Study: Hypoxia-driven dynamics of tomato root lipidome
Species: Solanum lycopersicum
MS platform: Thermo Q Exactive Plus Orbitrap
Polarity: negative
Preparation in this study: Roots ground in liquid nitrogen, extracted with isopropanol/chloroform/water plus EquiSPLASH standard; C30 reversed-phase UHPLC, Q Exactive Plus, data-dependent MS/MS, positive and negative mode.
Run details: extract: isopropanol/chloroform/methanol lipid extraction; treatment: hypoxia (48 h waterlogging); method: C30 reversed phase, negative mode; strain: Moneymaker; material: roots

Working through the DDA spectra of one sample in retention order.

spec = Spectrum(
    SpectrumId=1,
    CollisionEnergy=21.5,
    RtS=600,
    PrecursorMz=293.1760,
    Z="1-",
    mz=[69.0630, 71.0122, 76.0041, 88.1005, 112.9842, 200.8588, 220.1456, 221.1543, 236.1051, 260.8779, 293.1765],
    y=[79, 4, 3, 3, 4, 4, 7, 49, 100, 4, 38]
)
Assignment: Ion formula C17H25O4-; adduct and structure open.
Fragment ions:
  221.1543 C14H21O2-
  236.1051 C13H16O4-•
  293.1765 C17H25O4- precursor

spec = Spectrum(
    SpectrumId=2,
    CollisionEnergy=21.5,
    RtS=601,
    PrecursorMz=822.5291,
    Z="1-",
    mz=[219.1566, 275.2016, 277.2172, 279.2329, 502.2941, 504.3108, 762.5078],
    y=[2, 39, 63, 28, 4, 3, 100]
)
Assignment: Level 3: PC 36:6 | C44H76NO8P | [M+HCOO]-. Only the total of carbons and double bonds is known.
Fragment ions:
  275.2016 C18H27O2-
  277.2172 C18H29O2-
  279.2329 C18H31O2-
  502.2941 C25H45NO7P-
  762.5078 C43H73NO8P-

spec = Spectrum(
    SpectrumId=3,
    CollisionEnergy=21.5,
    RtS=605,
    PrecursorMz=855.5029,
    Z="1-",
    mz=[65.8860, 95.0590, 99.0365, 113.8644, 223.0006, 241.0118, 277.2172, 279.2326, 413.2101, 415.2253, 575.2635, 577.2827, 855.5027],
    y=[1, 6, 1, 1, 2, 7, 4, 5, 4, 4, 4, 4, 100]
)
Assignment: PI 18:2_18:3, C45H77O13P, [M-H]-; phosphatidylinositol by its class-specific fragments. Double-bond positions are not determined.
Fragment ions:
  223.0006 C6H8O7P-
  241.0118 C6H10O8P-
  277.2172 C18H29O2-
  279.2326 C18H31O2-
  413.2101 C21H34O6P-
  415.2253 C21H36O6P-
  575.2635 C27H44O11P-
  855.5027 C45H76O13P- precursor

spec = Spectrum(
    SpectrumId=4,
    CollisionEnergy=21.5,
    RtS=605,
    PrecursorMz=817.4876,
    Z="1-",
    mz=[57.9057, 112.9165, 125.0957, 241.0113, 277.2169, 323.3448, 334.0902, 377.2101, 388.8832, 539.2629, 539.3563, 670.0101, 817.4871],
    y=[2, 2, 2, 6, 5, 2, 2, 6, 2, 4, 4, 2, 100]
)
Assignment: Ion C42H74O13P-, likely [M-H]- of C42H75O13P; structure open. Class: Glycerophospholipids.
Fragment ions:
  241.0113 C6H10O8P-
  277.2169 C18H29O2-
  334.0902 C13H18O10-•
  377.2101 C18H34O6P-
  539.2629 C24H44O11P-
  817.4871 C42H74O13P- precursor

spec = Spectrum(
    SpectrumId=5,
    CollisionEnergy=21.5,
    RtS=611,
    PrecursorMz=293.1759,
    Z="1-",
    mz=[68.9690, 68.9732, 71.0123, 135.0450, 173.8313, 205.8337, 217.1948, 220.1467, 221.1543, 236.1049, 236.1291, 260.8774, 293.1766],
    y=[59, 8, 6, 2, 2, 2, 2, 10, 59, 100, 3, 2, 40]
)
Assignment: Ion C17H25O4-, likely [M-H]- of C17H26O4; structure open.
Candidates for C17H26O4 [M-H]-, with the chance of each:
  0.36 CC(C)(C)C1=CC(O)(CCC(=O)O)C=C(C(C)(C)C)C1=O
  0.04 CCOC(=O)C1=CC(O)(C(C)(C)C)C(=O)C(C(C)(C)C)=C1
  0.04 (3,5-ditert-butyl-4-hydroxyphenyl) 3-hydroxypropanoate, CC(C)(C)c1cc(OC(=O)CCO)cc(C(C)(C)C)c1O
  0.56 none of these
Fragment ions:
  220.1467 C14H20O2-•
  221.1543 C14H21O2-
  236.1049 C13H16O4-•
  293.1766 C17H25O4- precursor

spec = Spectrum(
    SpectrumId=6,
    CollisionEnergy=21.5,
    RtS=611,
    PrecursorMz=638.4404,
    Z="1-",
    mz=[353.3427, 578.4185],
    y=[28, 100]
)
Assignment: lysophosphatidylcholine; LPC 23:0; C31H64NO7P; [M+HCOO]-.
Fragment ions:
  353.3427 C23H45O2-
  578.4185 C30H61NO7P-

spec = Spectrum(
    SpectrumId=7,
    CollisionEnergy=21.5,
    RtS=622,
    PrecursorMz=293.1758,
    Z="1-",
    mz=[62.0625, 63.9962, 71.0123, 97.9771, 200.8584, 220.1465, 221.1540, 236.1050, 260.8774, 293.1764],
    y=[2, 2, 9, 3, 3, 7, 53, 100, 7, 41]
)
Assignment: Ion formula C17H25O4-; adduct and structure open.
Fragment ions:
  221.1540 C14H21O2-
  236.1050 C13H16O4-•
  293.1764 C17H25O4- precursor

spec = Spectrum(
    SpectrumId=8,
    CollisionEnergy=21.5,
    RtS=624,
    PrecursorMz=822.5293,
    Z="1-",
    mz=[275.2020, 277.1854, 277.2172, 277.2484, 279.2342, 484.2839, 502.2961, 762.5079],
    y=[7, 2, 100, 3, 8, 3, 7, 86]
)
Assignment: Lipid: PC 18:3_18:3 (C44H76NO8P, [M+HCOO]-). Chain lengths come from the fragments; sn-positions and double-bond positions are open.
Fragment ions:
  275.2020 C18H27O2-
  277.2172 C18H29O2-
  762.5079 C43H73NO8P-

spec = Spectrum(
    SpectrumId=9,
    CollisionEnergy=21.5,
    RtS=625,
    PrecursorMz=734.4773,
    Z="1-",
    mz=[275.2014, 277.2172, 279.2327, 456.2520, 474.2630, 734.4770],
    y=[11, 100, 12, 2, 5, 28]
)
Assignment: Ion C41H69NO8P-, likely [M-H]- of C41H70NO8P; structure open. Class: Glycerophospholipids.
Fragment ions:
  275.2014 C18H27O2-
  277.2172 C18H29O2-
  279.2327 C18H31O2-
  474.2630 C23H41NO7P-
  734.4770 C41H69NO8P- precursor

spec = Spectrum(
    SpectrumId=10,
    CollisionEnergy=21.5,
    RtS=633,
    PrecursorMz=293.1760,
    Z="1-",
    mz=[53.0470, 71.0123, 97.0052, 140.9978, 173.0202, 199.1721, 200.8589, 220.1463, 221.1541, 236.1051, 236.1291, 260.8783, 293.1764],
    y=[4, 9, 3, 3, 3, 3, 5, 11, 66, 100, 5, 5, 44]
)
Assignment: Ion C17H25O4-, likely [M-H]- of C17H26O4; structure open.
Candidates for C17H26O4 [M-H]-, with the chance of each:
  0.37 CC(C)(C)C1=CC(O)(CCC(=O)O)C=C(C(C)(C)C)C1=O
  0.04 CCOC(=O)C1=CC(O)(C(C)(C)C)C(=O)C(C(C)(C)C)=C1
  0.04 (3,5-ditert-butyl-4-hydroxyphenyl) 3-hydroxypropanoate, CC(C)(C)c1cc(OC(=O)CCO)cc(C(C)(C)C)c1O
  0.55 none of these
Fragment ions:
  220.1463 C14H20O2-•
  221.1541 C14H21O2-
  236.1051 C13H16O4-•
  293.1764 C17H25O4- precursor

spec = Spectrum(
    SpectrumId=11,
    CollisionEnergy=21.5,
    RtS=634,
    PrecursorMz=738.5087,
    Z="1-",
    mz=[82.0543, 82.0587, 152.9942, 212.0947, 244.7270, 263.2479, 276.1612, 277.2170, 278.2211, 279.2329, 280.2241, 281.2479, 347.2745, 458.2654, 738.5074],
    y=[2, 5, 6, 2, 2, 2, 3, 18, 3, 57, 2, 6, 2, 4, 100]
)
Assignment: Ion C41H73NO8P-, likely [M-H]- of C41H74NO8P; structure open. Class: Glycerophospholipids.
Fragment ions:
  276.1612 C16H22NO3-
  277.2170 C18H29O2-
  279.2329 C18H31O2-
  281.2479 C18H33O2-
  738.5074 C41H73NO8P- precursor

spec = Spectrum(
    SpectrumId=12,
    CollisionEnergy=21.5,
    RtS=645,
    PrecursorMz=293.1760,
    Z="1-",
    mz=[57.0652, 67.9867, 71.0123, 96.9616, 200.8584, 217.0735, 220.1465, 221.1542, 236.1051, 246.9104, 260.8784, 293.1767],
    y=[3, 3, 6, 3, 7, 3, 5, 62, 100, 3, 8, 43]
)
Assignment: Ion C17H25O4-, likely [M-H]- of C17H26O4; structure open.
Candidates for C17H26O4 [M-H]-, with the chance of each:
  0.37 CC(C)(C)C1=CC(O)(CCC(=O)O)C=C(C(C)(C)C)C1=O
  0.04 CCOC(=O)C1=CC(O)(C(C)(C)C)C(=O)C(C(C)(C)C)=C1
  0.04 (3,5-ditert-butyl-4-hydroxyphenyl) 3-hydroxypropanoate, CC(C)(C)c1cc(OC(=O)CCO)cc(C(C)(C)C)c1O
  0.55 none of these
Fragment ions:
  221.1542 C14H21O2-
  236.1051 C13H16O4-•
  293.1767 C17H25O4- precursor
